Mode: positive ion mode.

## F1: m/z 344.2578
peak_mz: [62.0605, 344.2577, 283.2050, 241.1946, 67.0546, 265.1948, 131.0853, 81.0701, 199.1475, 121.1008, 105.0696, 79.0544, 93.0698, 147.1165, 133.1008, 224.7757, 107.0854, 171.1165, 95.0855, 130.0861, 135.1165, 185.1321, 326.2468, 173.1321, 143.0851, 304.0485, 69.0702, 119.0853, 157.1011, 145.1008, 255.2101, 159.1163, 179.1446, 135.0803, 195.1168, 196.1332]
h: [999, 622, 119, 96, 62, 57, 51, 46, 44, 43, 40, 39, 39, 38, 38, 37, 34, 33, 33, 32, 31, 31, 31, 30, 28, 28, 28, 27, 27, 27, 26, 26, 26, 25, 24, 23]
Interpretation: NAE 20:6, C22H33NO2, [M+H]+; N-acylethanolamine by its class-specific fragments. It comes off at 853 s.

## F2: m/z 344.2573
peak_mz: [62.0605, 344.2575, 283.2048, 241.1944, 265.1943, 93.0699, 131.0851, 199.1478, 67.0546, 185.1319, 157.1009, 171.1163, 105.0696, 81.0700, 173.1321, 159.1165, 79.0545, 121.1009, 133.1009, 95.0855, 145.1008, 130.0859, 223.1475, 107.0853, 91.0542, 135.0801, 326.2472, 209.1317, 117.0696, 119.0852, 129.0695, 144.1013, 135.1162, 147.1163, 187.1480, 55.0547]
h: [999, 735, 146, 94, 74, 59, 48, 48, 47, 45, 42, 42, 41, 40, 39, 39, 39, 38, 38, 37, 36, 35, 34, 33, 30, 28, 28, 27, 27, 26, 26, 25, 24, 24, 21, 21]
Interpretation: Fragments are those of a N-acylethanolamine. Mass fits NAE 20:6, C22H33NO2, as [M+H]+. It comes off at 855 s.

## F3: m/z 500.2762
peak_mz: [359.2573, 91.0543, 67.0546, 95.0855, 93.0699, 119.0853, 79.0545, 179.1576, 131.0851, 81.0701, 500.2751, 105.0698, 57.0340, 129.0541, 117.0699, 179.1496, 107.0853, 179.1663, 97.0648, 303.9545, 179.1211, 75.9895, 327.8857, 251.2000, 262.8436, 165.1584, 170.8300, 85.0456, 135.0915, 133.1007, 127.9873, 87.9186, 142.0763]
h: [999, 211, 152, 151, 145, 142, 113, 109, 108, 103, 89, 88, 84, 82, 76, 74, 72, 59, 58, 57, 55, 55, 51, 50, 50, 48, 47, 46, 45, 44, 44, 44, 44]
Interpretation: Fragments are those of a lysophosphatidylethanolamine. Mass fits LPE 20:5, C25H42NO7P, as [M+H]+. It comes off at 854 s.

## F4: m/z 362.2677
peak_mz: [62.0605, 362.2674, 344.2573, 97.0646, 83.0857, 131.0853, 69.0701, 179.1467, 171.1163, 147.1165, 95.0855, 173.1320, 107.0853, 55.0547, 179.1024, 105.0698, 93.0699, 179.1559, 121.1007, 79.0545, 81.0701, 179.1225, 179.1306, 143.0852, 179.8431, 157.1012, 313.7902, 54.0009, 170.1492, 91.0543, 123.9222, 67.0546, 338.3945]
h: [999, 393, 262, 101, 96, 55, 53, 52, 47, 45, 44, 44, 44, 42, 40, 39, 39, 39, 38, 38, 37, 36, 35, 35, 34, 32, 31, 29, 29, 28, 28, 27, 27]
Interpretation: Composition C22H36NO3+; not identified further. It comes off at 850 s.

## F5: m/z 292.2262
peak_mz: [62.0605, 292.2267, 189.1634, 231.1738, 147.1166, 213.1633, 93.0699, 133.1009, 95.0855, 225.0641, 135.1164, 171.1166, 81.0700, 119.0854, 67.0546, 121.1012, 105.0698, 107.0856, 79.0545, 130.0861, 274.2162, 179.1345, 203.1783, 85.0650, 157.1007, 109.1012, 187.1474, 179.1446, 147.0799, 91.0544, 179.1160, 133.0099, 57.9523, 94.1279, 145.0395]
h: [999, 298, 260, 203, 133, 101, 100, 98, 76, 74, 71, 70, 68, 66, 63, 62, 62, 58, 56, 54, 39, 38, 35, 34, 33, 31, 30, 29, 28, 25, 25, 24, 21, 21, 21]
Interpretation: N-acylethanolamine; NAE 16:4; C18H29NO2; [M+H]+. The chain is known only by its carbons and double bonds. It comes off at 849 s.

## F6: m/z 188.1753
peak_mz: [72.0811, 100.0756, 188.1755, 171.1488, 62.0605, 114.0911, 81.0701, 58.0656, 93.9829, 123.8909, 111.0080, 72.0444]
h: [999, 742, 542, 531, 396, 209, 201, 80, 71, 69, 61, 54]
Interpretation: C9H22N3O+; most likely C9H21N3O as [M+H]+. No structure assigned. It comes off at 851 s.
Chance of each structure for C9H21N3O [M+H]+: N1-Acetylspermidine, CC(=O)NCCCNCCCCN (11%); 5-amino-N-(4-aminobutyl)pentanamide, NCCCCNC(=O)CCCCN (11%); other (78%)

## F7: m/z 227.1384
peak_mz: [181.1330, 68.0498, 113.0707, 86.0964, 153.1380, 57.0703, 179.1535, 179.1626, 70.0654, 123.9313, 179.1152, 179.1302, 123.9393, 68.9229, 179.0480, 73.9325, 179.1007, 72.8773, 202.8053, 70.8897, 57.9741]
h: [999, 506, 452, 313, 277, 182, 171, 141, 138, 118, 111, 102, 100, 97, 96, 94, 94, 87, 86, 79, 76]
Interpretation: C11H19N2O3+; most likely C11H18N2O3 as [M+H]+. No structure assigned. It comes off at 851 s.

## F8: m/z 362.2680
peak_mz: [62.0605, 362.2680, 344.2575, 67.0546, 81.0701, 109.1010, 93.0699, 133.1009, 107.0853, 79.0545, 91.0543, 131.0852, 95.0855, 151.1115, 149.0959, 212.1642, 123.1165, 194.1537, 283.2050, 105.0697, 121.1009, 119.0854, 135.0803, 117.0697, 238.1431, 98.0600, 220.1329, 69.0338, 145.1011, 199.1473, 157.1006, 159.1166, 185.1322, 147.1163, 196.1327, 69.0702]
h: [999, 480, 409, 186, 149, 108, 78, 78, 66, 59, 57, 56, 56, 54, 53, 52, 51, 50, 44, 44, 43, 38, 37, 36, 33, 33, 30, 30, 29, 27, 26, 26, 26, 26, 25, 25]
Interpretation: Composition C22H36NO3+; not identified further. It comes off at 854 s.

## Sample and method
Method: positive ionization, MS/MS, C18 HPLC-HRMS
Run type: pooled QC
Project: Comparative metabolomics with Metaboseek reveals functions of peroxisomal alpha-oxidation in C. elegans
